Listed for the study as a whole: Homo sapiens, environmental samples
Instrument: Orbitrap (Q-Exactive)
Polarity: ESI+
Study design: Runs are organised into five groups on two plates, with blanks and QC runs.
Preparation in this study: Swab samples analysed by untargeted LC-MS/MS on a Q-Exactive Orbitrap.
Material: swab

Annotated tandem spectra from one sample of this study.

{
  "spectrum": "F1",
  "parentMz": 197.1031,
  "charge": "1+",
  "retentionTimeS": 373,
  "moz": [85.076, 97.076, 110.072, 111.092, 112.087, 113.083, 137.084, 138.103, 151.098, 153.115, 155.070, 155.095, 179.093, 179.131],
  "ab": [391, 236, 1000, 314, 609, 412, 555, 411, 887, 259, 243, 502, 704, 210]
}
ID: Likely formula C8H12N4O2 ([M+H]+, ion C8H13N4O2+).
Ranked candidates for C8H12N4O2 [M+H]+: 2-acetamido-3-(1H-imidazol-5-yl)propanamide, CC(=O)NC(Cc1cnc[nH]1)C(N)=O (9%); N-acetyl-2-amino-3-(1H-imidazol-5-yl)propanamide, CC(=O)NC(=O)C(N)Cc1cnc[nH]1 (6%); CC(=N)NC(Cc1cnc[nH]1)C(=O)O (in silico) (3%); something else (82%)
Fragment ions: m/z 179.093 C8H11N4O+ (H2O lost); m/z 155.070 C6H9N3O2+•; m/z 151.098 C7H11N4+ (CH2O2 lost); m/z 138.103 C7H12N3+ (CHNO2 lost); m/z 113.083 C4H9N4+ (C4H4O2 lost); m/z 112.087 C5H10N3+ (C3H3NO2 lost); m/z 111.092 C6H11N2+ (C2H2N2O2 lost); m/z 110.072 C5H8N3+ (C3H5NO2 lost); m/z 97.076 C5H9N2+; m/z 85.076 C4H9N2+

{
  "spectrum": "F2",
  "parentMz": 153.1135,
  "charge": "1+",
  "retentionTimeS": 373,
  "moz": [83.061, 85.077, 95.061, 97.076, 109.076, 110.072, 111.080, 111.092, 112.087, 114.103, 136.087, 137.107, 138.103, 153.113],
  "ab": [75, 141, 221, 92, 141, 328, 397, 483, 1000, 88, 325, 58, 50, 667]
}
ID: The ion is C7H13N4+.
Fragment ions: m/z 153.113 precursor; m/z 136.087 C7H10N3+ (NH3 lost); m/z 114.103 C5H12N3+ (C2HN lost); m/z 112.087 C5H10N3+ (C2H3N lost); m/z 111.092 C6H11N2+ (CH2N2 lost); m/z 110.072 C5H8N3+ (C2H5N lost); m/z 109.076 C6H9N2+ (CH4N2 lost); m/z 97.076 C5H9N2+ (C2H4N2 lost); m/z 95.061 C5H7N2+ (C2H6N2 lost); m/z 85.077 C4H9N2+ (C3H4N2 lost); m/z 83.061 C4H7N2+ (C3H6N2 lost)

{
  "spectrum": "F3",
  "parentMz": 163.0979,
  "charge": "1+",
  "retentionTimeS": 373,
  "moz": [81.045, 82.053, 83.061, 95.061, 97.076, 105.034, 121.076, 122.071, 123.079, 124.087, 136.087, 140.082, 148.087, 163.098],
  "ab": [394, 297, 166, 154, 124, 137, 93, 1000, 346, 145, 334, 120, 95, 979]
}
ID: The ion is C8H11N4+.
Fragment ions: m/z 163.098 precursor; m/z 136.087 C7H10N3+ (HCN lost); m/z 124.087 C6H10N3+ (C2HN lost); m/z 123.079 C6H9N3+•; m/z 122.071 C6H8N3+ (C2H3N lost); m/z 121.076 C7H9N2+ (CH2N2 lost); m/z 97.076 C5H9N2+ (C3H2N2 lost); m/z 95.061 C5H7N2+ (C3H4N2 lost); m/z 83.061 C4H7N2+ (C4H4N2 lost); m/z 81.045 C4H5N2+ (C4H6N2 lost)

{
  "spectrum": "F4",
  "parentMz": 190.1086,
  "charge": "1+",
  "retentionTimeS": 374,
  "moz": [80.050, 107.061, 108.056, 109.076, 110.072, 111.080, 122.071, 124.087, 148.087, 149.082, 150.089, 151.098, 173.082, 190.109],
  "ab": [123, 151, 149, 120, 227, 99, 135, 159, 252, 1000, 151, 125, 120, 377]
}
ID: The ion is C9H12N5+.
Fragment ions: m/z 190.109 precursor; m/z 173.082 C9H9N4+ (NH3 lost); m/z 151.098 C7H11N4+ (C2HN lost); m/z 149.082 C7H9N4+ (C2H3N lost); m/z 148.087 C8H10N3+ (CH2N2 lost); m/z 124.087 C6H10N3+ (C3H2N2 lost); m/z 122.071 C6H8N3+ (C3H4N2 lost); m/z 110.072 C5H8N3+ (C4H4N2 lost); m/z 109.076 C6H9N2+ (C3H3N3 lost); m/z 108.056 C5H6N3+ (C4H6N2 lost); m/z 107.061 C6H7N2+ (C3H5N3 lost); m/z 80.050 C5H6N+

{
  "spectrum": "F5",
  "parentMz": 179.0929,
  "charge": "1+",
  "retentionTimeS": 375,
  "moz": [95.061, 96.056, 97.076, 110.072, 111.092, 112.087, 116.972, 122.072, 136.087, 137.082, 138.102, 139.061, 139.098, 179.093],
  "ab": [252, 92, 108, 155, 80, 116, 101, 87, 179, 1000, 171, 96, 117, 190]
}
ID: The ion is C8H11N4O+.
Fragment ions: m/z 179.093 precursor; m/z 139.061 C5H7N4O+ (C3H4 lost); m/z 137.082 C6H9N4+ (C2H2O lost); m/z 136.087 C7H10N3+ (HNCO lost); m/z 122.072 C6H8N3+ (C2H3NO lost); m/z 112.087 C5H10N3+ (C3HNO lost); m/z 111.092 C6H11N2+ (C2N2O lost); m/z 110.072 C5H8N3+ (C3H3NO lost); m/z 97.076 C5H9N2+ (C3H2N2O lost); m/z 96.056 C4H6N3+ (C4H5NO lost); m/z 95.061 C5H7N2+ (C3H4N2O lost)

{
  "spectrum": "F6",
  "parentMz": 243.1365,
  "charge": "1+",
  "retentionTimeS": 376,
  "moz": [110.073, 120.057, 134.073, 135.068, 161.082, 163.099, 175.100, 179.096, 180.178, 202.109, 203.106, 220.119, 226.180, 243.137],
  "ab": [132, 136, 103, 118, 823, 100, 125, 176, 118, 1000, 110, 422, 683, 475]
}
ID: The ion is C12H15N6+. Another ion of the same compound would help confirm this.
Fragment ions: m/z 243.137 precursor; m/z 202.109 C10H12N5+ (C2H3N lost); m/z 163.099 C8H11N4+ (C4H4N2 lost); m/z 161.082 C8H9N4+ (C4H6N2 lost); m/z 134.073 C7H8N3+; m/z 110.073 C5H8N3+

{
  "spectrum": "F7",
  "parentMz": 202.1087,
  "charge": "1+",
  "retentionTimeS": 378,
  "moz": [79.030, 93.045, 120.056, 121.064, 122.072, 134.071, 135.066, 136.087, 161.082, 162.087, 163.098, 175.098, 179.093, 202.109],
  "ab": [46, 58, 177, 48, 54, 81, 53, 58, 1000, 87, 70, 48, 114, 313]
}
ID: The ion is C10H12N5+.
Fragment ions: m/z 202.109 precursor; m/z 175.098 C9H11N4+ (HCN lost); m/z 163.098 C8H11N4+ (C2HN lost); m/z 161.082 C8H9N4+ (C2H3N lost); m/z 136.087 C7H10N3+ (C3H2N2 lost); m/z 135.066 C6H7N4+ (C4H5N lost); m/z 134.071 C7H8N3+ (C3H4N2 lost); m/z 122.072 C6H8N3+ (C4H4N2 lost); m/z 120.056 C6H6N3+ (C4H6N2 lost); m/z 93.045 C5H5N2+; m/z 79.030 C4H3N2+

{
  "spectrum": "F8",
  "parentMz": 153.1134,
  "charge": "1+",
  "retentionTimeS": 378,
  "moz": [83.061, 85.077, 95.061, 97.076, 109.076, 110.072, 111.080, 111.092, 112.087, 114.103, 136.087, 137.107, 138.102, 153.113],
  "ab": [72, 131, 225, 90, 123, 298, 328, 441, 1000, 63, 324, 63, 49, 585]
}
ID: The ion is C7H13N4+.
Fragment ions: m/z 153.113 precursor; m/z 136.087 C7H10N3+ (NH3 lost); m/z 114.103 C5H12N3+ (C2HN lost); m/z 112.087 C5H10N3+ (C2H3N lost); m/z 111.092 C6H11N2+ (CH2N2 lost); m/z 110.072 C5H8N3+ (C2H5N lost); m/z 109.076 C6H9N2+ (CH4N2 lost); m/z 97.076 C5H9N2+ (C2H4N2 lost); m/z 95.061 C5H7N2+ (C2H6N2 lost); m/z 85.077 C4H9N2+ (C3H4N2 lost); m/z 83.061 C4H7N2+ (C3H6N2 lost)

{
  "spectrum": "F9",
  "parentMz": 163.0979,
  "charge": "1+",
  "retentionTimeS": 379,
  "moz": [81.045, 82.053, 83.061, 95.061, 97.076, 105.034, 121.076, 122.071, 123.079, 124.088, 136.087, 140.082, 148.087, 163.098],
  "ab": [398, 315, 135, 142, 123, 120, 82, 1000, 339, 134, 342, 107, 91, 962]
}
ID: The ion is C8H11N4+.
Fragment ions: m/z 163.098 precursor; m/z 136.087 C7H10N3+ (HCN lost); m/z 124.088 C6H10N3+ (C2HN lost); m/z 123.079 C6H9N3+•; m/z 122.071 C6H8N3+ (C2H3N lost); m/z 121.076 C7H9N2+ (CH2N2 lost); m/z 97.076 C5H9N2+ (C3H2N2 lost); m/z 95.061 C5H7N2+ (C3H4N2 lost); m/z 83.061 C4H7N2+ (C4H4N2 lost); m/z 81.045 C4H5N2+ (C4H6N2 lost)

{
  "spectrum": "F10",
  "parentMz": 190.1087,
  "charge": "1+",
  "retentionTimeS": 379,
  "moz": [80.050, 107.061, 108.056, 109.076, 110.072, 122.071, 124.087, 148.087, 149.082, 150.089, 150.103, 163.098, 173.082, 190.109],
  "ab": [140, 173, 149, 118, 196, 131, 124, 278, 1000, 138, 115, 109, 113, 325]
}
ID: The ion is C9H12N5+.
Fragment ions: m/z 190.109 precursor; m/z 173.082 C9H9N4+ (NH3 lost); m/z 150.103 C8H12N3+ (CN2 lost); m/z 149.082 C7H9N4+ (C2H3N lost); m/z 148.087 C8H10N3+ (CH2N2 lost); m/z 124.087 C6H10N3+ (C3H2N2 lost); m/z 122.071 C6H8N3+ (C3H4N2 lost); m/z 110.072 C5H8N3+ (C4H4N2 lost); m/z 109.076 C6H9N2+ (C3H3N3 lost); m/z 108.056 C5H6N3+ (C4H6N2 lost); m/z 107.061 C6H7N2+ (C3H5N3 lost); m/z 80.050 C5H6N+

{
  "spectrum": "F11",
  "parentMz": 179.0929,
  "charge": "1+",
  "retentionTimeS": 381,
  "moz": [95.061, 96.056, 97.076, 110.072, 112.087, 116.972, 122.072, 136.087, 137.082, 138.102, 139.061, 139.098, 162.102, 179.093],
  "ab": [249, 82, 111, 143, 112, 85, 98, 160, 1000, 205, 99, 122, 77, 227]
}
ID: The ion is C8H11N4O+.
Fragment ions: m/z 179.093 precursor; m/z 139.061 C5H7N4O+ (C3H4 lost); m/z 137.082 C6H9N4+ (C2H2O lost); m/z 136.087 C7H10N3+ (HNCO lost); m/z 122.072 C6H8N3+ (C2H3NO lost); m/z 112.087 C5H10N3+ (C3HNO lost); m/z 110.072 C5H8N3+ (C3H3NO lost); m/z 97.076 C5H9N2+ (C3H2N2O lost); m/z 96.056 C4H6N3+ (C4H5NO lost); m/z 95.061 C5H7N2+ (C3H4N2O lost)

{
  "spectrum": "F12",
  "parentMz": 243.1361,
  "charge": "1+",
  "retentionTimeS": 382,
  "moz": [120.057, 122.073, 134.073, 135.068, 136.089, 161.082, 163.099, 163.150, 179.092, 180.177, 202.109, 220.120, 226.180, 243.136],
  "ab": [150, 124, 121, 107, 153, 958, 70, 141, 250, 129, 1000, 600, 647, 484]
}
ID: The ion is C12H15N6+. Another ion of the same compound would help confirm this.
Fragment ions: m/z 243.136 precursor; m/z 202.109 C10H12N5+ (C2H3N lost); m/z 163.099 C8H11N4+ (C4H4N2 lost); m/z 161.082 C8H9N4+ (C4H6N2 lost); m/z 135.068 C6H7N4+; m/z 122.073 C6H8N3+; m/z 120.057 C6H6N3+

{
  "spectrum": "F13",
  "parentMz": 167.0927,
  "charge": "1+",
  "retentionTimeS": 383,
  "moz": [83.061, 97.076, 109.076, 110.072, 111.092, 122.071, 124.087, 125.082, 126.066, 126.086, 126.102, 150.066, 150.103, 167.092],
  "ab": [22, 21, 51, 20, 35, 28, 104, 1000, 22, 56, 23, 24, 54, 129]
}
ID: Likely formula C7H10N4O ([M+H]+, ion C7H11N4O+). Class: Organonitrogen compounds.
Ranked candidates for C7H10N4O [M+H]+: CC(=O)Nc1nc(C)nc(C)n1 (in silico) (6%); CC(=O)Nc1nnc(C)c(C)n1 (in silico) (5%); N-[6-(methylamino)pyrimidin-4-yl]acetamide, CNc1cc(NC(C)=O)ncn1 (4%); something else (85%)
Fragment ions: m/z 167.092 precursor; m/z 125.082 C5H9N4+ (C2H2O lost); m/z 124.087 C6H10N3+ (HNCO lost); m/z 109.076 C6H9N2+ (CH2N2O lost)

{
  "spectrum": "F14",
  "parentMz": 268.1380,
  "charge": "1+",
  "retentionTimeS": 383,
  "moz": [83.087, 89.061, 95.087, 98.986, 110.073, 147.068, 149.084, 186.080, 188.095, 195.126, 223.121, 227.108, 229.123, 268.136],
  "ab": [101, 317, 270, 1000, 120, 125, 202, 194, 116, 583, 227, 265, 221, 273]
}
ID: Not annotated.

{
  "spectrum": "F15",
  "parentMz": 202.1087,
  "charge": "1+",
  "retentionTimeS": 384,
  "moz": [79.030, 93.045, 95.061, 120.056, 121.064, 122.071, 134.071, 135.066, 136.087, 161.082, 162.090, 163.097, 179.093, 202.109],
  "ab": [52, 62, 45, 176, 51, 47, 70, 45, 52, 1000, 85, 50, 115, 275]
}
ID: The ion is C10H12N5+.
Fragment ions: m/z 202.109 precursor; m/z 161.082 C8H9N4+ (C2H3N lost); m/z 136.087 C7H10N3+ (C3H2N2 lost); m/z 135.066 C6H7N4+ (C4H5N lost); m/z 134.071 C7H8N3+ (C3H4N2 lost); m/z 122.071 C6H8N3+ (C4H4N2 lost); m/z 120.056 C6H6N3+ (C4H6N2 lost); m/z 95.061 C5H7N2+; m/z 93.045 C5H5N2+; m/z 79.030 C4H3N2+

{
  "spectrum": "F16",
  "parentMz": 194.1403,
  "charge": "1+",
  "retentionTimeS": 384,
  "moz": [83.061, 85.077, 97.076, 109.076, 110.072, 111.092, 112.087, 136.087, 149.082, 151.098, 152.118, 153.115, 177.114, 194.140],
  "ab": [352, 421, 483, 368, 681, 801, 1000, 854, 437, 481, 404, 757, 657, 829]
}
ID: The ion is C9H16N5+.
Fragment ions: m/z 194.140 precursor; m/z 152.118 C8H14N3+ (CH2N2 lost); m/z 149.082 C7H9N4+ (C2H7N lost); m/z 136.087 C7H10N3+ (C2H6N2 lost); m/z 112.087 C5H10N3+ (C4H6N2 lost); m/z 111.092 C6H11N2+ (C3H5N3 lost); m/z 110.072 C5H8N3+ (C4H8N2 lost); m/z 109.076 C6H9N2+ (C3H7N3 lost); m/z 97.076 C5H9N2+ (C4H7N3 lost); m/z 85.077 C4H9N2+; m/z 83.061 C4H7N2+

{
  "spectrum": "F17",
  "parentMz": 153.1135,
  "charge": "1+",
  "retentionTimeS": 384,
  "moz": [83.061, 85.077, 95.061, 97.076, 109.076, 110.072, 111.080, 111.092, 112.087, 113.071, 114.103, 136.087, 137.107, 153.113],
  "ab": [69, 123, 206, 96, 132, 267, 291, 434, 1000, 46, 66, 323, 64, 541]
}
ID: The ion is C7H13N4+.
Fragment ions: m/z 153.113 precursor; m/z 136.087 C7H10N3+ (NH3 lost); m/z 114.103 C5H12N3+ (C2HN lost); m/z 112.087 C5H10N3+ (C2H3N lost); m/z 111.092 C6H11N2+ (CH2N2 lost); m/z 110.072 C5H8N3+ (C2H5N lost); m/z 109.076 C6H9N2+ (CH4N2 lost); m/z 97.076 C5H9N2+ (C2H4N2 lost); m/z 95.061 C5H7N2+ (C2H6N2 lost); m/z 85.077 C4H9N2+ (C3H4N2 lost); m/z 83.061 C4H7N2+ (C3H6N2 lost)

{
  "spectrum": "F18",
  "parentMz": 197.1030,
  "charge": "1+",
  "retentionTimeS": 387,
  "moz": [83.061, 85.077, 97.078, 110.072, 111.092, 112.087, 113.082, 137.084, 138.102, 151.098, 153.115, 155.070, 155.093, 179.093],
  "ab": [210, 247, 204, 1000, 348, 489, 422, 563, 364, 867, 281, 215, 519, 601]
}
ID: Likely formula C8H12N4O2 ([M+H]+, ion C8H13N4O2+).
Ranked candidates for C8H12N4O2 [M+H]+: 2-acetamido-3-(1H-imidazol-5-yl)propanamide, CC(=O)NC(Cc1cnc[nH]1)C(N)=O (9%); N-acetyl-2-amino-3-(1H-imidazol-5-yl)propanamide, CC(=O)NC(=O)C(N)Cc1cnc[nH]1 (6%); CC(=N)NC(Cc1cnc[nH]1)C(=O)O (in silico) (3%); something else (82%)
Fragment ions: m/z 179.093 C8H11N4O+ (H2O lost); m/z 155.093 C6H11N4O+ (C2H2O lost); m/z 155.070 C6H9N3O2+•; m/z 151.098 C7H11N4+ (CH2O2 lost); m/z 138.102 C7H12N3+ (CHNO2 lost); m/z 113.082 C4H9N4+ (C4H4O2 lost); m/z 112.087 C5H10N3+ (C3H3NO2 lost); m/z 111.092 C6H11N2+ (C2H2N2O2 lost); m/z 110.072 C5H8N3+ (C3H5NO2 lost); m/z 85.077 C4H9N2+; m/z 83.061 C4H7N2+

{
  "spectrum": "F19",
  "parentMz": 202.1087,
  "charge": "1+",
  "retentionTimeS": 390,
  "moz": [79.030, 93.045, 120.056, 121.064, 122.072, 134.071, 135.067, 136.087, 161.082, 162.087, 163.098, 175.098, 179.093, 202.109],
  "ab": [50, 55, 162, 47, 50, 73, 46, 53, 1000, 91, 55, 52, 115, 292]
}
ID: The ion is C10H12N5+.
Fragment ions: m/z 202.109 precursor; m/z 175.098 C9H11N4+ (HCN lost); m/z 163.098 C8H11N4+ (C2HN lost); m/z 161.082 C8H9N4+ (C2H3N lost); m/z 136.087 C7H10N3+ (C3H2N2 lost); m/z 135.067 C6H7N4+ (C4H5N lost); m/z 134.071 C7H8N3+ (C3H4N2 lost); m/z 122.072 C6H8N3+ (C4H4N2 lost); m/z 120.056 C6H6N3+ (C4H6N2 lost); m/z 93.045 C5H5N2+; m/z 79.030 C4H3N2+

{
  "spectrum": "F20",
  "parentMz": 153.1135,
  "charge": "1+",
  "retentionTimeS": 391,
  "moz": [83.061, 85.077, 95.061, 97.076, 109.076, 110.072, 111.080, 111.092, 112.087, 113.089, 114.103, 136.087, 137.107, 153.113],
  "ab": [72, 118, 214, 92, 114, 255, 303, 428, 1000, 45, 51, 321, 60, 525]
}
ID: The ion is C7H13N4+.
Fragment ions: m/z 153.113 precursor; m/z 136.087 C7H10N3+ (NH3 lost); m/z 114.103 C5H12N3+ (C2HN lost); m/z 112.087 C5H10N3+ (C2H3N lost); m/z 111.092 C6H11N2+ (CH2N2 lost); m/z 110.072 C5H8N3+ (C2H5N lost); m/z 109.076 C6H9N2+ (CH4N2 lost); m/z 97.076 C5H9N2+ (C2H4N2 lost); m/z 95.061 C5H7N2+ (C2H6N2 lost); m/z 85.077 C4H9N2+ (C3H4N2 lost); m/z 83.061 C4H7N2+ (C3H6N2 lost)

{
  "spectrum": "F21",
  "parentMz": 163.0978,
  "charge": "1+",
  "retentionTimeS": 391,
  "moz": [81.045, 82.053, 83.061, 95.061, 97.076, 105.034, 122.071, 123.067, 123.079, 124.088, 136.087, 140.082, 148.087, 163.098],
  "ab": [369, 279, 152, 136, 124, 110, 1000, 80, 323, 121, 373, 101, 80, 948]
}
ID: The ion is C8H11N4+.
Fragment ions: m/z 163.098 precursor; m/z 136.087 C7H10N3+ (HCN lost); m/z 124.088 C6H10N3+ (C2HN lost); m/z 123.079 C6H9N3+•; m/z 123.067 C5H7N4+ (C3H4 lost); m/z 122.071 C6H8N3+ (C2H3N lost); m/z 97.076 C5H9N2+ (C3H2N2 lost); m/z 95.061 C5H7N2+ (C3H4N2 lost); m/z 83.061 C4H7N2+ (C4H4N2 lost); m/z 81.045 C4H5N2+ (C4H6N2 lost)

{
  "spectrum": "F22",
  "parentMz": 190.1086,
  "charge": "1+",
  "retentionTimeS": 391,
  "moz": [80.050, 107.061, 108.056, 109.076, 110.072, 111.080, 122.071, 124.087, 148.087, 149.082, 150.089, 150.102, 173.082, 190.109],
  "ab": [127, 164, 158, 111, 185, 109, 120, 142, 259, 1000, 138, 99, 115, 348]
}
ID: The ion is C9H12N5+.
Fragment ions: m/z 190.109 precursor; m/z 173.082 C9H9N4+ (NH3 lost); m/z 150.102 C8H12N3+ (CN2 lost); m/z 149.082 C7H9N4+ (C2H3N lost); m/z 148.087 C8H10N3+ (CH2N2 lost); m/z 124.087 C6H10N3+ (C3H2N2 lost); m/z 122.071 C6H8N3+ (C3H4N2 lost); m/z 110.072 C5H8N3+ (C4H4N2 lost); m/z 109.076 C6H9N2+ (C3H3N3 lost); m/z 108.056 C5H6N3+ (C4H6N2 lost); m/z 107.061 C6H7N2+ (C3H5N3 lost); m/z 80.050 C5H6N+

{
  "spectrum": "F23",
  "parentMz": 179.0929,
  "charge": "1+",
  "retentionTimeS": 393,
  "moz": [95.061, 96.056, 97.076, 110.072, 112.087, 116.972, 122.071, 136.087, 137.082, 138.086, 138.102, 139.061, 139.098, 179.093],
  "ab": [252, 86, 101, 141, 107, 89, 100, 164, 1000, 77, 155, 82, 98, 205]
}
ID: The ion is C8H11N4O+.
Fragment ions: m/z 179.093 precursor; m/z 139.061 C5H7N4O+ (C3H4 lost); m/z 137.082 C6H9N4+ (C2H2O lost); m/z 136.087 C7H10N3+ (HNCO lost); m/z 122.071 C6H8N3+ (C2H3NO lost); m/z 112.087 C5H10N3+ (C3HNO lost); m/z 110.072 C5H8N3+ (C3H3NO lost); m/z 97.076 C5H9N2+ (C3H2N2O lost); m/z 96.056 C4H6N3+ (C4H5NO lost); m/z 95.061 C5H7N2+ (C3H4N2O lost)

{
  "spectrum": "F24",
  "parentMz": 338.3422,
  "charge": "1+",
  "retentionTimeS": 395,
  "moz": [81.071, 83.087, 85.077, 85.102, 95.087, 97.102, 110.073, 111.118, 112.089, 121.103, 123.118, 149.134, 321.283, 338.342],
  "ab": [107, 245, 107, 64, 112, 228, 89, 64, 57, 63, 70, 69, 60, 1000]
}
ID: The ion is C22H44NO+. Class: Fatty Acyls.
Fragment ions: m/z 338.342 precursor; m/z 149.134 C11H17+; m/z 123.118 C9H15+; m/z 121.103 C9H13+; m/z 111.118 C8H15+; m/z 97.102 C7H13+; m/z 95.087 C7H11+; m/z 85.102 C6H13+; m/z 83.087 C6H11+; m/z 81.071 C6H9+

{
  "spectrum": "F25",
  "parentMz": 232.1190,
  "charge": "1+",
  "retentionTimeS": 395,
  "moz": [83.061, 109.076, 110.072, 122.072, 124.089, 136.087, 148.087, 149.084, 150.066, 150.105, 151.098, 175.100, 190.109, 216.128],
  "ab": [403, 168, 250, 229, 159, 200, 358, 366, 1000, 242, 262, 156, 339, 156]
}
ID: The ion is C11H14N5O+. Another ion of the same compound would help confirm this.
Fragment ions: m/z 190.109 C9H12N5+ (C2H2O lost); m/z 151.098 C7H11N4+ (C4H3NO lost); m/z 150.066 C7H8N3O+ (C4H6N2 lost); m/z 149.084 C9H11NO+•; m/z 148.087 C8H10N3+ (C3H4N2O lost); m/z 136.087 C7H10N3+ (C4H4N2O lost); m/z 122.072 C6H8N3+; m/z 110.072 C5H8N3+; m/z 109.076 C6H9N2+; m/z 83.061 C4H7N2+

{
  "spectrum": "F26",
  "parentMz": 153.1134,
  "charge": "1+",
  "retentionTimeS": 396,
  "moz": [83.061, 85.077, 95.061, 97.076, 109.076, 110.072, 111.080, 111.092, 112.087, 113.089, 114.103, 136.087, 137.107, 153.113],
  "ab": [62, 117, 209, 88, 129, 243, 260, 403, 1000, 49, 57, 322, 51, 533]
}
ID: The ion is C7H13N4+.
Fragment ions: m/z 153.113 precursor; m/z 136.087 C7H10N3+ (NH3 lost); m/z 114.103 C5H12N3+ (C2HN lost); m/z 112.087 C5H10N3+ (C2H3N lost); m/z 111.092 C6H11N2+ (CH2N2 lost); m/z 110.072 C5H8N3+ (C2H5N lost); m/z 109.076 C6H9N2+ (CH4N2 lost); m/z 97.076 C5H9N2+ (C2H4N2 lost); m/z 95.061 C5H7N2+ (C2H6N2 lost); m/z 85.077 C4H9N2+ (C3H4N2 lost); m/z 83.061 C4H7N2+ (C3H6N2 lost)

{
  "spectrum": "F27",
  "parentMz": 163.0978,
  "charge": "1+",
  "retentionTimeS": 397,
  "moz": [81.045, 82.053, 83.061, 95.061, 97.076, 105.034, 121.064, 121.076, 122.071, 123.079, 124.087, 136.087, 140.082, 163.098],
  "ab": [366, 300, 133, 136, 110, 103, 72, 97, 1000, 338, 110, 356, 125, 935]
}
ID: The ion is C8H11N4+.
Fragment ions: m/z 163.098 precursor; m/z 136.087 C7H10N3+ (HCN lost); m/z 124.087 C6H10N3+ (C2HN lost); m/z 123.079 C6H9N3+•; m/z 122.071 C6H8N3+ (C2H3N lost); m/z 121.076 C7H9N2+ (CH2N2 lost); m/z 97.076 C5H9N2+ (C3H2N2 lost); m/z 95.061 C5H7N2+ (C3H4N2 lost); m/z 83.061 C4H7N2+ (C4H4N2 lost); m/z 81.045 C4H5N2+ (C4H6N2 lost)

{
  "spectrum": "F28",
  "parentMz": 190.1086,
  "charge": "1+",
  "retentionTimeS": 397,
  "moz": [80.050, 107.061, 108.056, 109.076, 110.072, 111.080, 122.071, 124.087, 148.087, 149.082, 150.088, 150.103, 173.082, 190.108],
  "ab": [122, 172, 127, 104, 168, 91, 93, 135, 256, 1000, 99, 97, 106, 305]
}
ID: The ion is C9H12N5+.
Fragment ions: m/z 190.108 precursor; m/z 173.082 C9H9N4+ (NH3 lost); m/z 150.103 C8H12N3+ (CN2 lost); m/z 149.082 C7H9N4+ (C2H3N lost); m/z 148.087 C8H10N3+ (CH2N2 lost); m/z 124.087 C6H10N3+ (C3H2N2 lost); m/z 122.071 C6H8N3+ (C3H4N2 lost); m/z 110.072 C5H8N3+ (C4H4N2 lost); m/z 109.076 C6H9N2+ (C3H3N3 lost); m/z 108.056 C5H6N3+ (C4H6N2 lost); m/z 107.061 C6H7N2+ (C3H5N3 lost); m/z 80.050 C5H6N+

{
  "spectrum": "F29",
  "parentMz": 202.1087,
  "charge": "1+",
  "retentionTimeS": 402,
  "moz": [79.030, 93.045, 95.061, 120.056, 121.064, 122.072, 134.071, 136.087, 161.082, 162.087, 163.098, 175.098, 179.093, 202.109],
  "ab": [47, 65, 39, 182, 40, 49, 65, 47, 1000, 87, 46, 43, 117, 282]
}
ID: The ion is C10H12N5+.
Fragment ions: m/z 202.109 precursor; m/z 175.098 C9H11N4+ (HCN lost); m/z 163.098 C8H11N4+ (C2HN lost); m/z 161.082 C8H9N4+ (C2H3N lost); m/z 136.087 C7H10N3+ (C3H2N2 lost); m/z 134.071 C7H8N3+ (C3H4N2 lost); m/z 122.072 C6H8N3+ (C4H4N2 lost); m/z 120.056 C6H6N3+ (C4H6N2 lost); m/z 93.045 C5H5N2+; m/z 79.030 C4H3N2+

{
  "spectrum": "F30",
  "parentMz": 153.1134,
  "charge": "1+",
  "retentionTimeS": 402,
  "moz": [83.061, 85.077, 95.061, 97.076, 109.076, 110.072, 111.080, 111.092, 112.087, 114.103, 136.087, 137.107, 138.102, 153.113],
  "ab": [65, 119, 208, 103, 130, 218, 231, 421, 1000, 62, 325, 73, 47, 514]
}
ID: The ion is C7H13N4+.
Fragment ions: m/z 153.113 precursor; m/z 136.087 C7H10N3+ (NH3 lost); m/z 114.103 C5H12N3+ (C2HN lost); m/z 112.087 C5H10N3+ (C2H3N lost); m/z 111.092 C6H11N2+ (CH2N2 lost); m/z 110.072 C5H8N3+ (C2H5N lost); m/z 109.076 C6H9N2+ (CH4N2 lost); m/z 97.076 C5H9N2+ (C2H4N2 lost); m/z 95.061 C5H7N2+ (C2H6N2 lost); m/z 85.077 C4H9N2+ (C3H4N2 lost); m/z 83.061 C4H7N2+ (C3H6N2 lost)

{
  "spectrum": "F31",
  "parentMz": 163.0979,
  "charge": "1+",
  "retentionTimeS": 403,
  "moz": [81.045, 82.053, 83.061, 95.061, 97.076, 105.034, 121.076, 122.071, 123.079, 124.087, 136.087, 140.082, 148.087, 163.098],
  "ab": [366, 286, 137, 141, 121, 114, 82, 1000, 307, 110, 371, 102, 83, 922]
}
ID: The ion is C8H11N4+.
Fragment ions: m/z 163.098 precursor; m/z 136.087 C7H10N3+ (HCN lost); m/z 124.087 C6H10N3+ (C2HN lost); m/z 123.079 C6H9N3+•; m/z 122.071 C6H8N3+ (C2H3N lost); m/z 121.076 C7H9N2+ (CH2N2 lost); m/z 97.076 C5H9N2+ (C3H2N2 lost); m/z 95.061 C5H7N2+ (C3H4N2 lost); m/z 83.061 C4H7N2+ (C4H4N2 lost); m/z 81.045 C4H5N2+ (C4H6N2 lost)

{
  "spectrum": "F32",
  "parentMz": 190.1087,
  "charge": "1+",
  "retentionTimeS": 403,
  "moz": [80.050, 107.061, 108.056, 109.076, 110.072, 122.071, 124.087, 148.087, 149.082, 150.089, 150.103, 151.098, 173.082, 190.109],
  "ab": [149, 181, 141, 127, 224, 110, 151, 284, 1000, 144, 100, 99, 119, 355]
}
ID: The ion is C9H12N5+.
Fragment ions: m/z 190.109 precursor; m/z 173.082 C9H9N4+ (NH3 lost); m/z 151.098 C7H11N4+ (C2HN lost); m/z 150.103 C8H12N3+ (CN2 lost); m/z 149.082 C7H9N4+ (C2H3N lost); m/z 148.087 C8H10N3+ (CH2N2 lost); m/z 124.087 C6H10N3+ (C3H2N2 lost); m/z 122.071 C6H8N3+ (C3H4N2 lost); m/z 110.072 C5H8N3+ (C4H4N2 lost); m/z 109.076 C6H9N2+ (C3H3N3 lost); m/z 108.056 C5H6N3+ (C4H6N2 lost); m/z 107.061 C6H7N2+ (C3H5N3 lost); m/z 80.050 C5H6N+

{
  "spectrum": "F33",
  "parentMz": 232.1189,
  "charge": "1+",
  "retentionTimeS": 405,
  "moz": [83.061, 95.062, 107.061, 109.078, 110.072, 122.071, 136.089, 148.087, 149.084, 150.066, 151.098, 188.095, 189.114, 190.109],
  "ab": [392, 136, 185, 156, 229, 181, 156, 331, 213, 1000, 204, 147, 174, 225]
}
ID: The ion is C11H14N5O+. Another ion of the same compound would help confirm this.
Fragment ions: m/z 190.109 C9H12N5+ (C2H2O lost); m/z 189.114 C10H13N4+ (HNCO lost); m/z 151.098 C7H11N4+ (C4H3NO lost); m/z 150.066 C7H8N3O+ (C4H6N2 lost); m/z 149.084 C9H11NO+•; m/z 148.087 C8H10N3+ (C3H4N2O lost); m/z 122.071 C6H8N3+; m/z 110.072 C5H8N3+; m/z 107.061 C6H7N2+; m/z 83.061 C4H7N2+
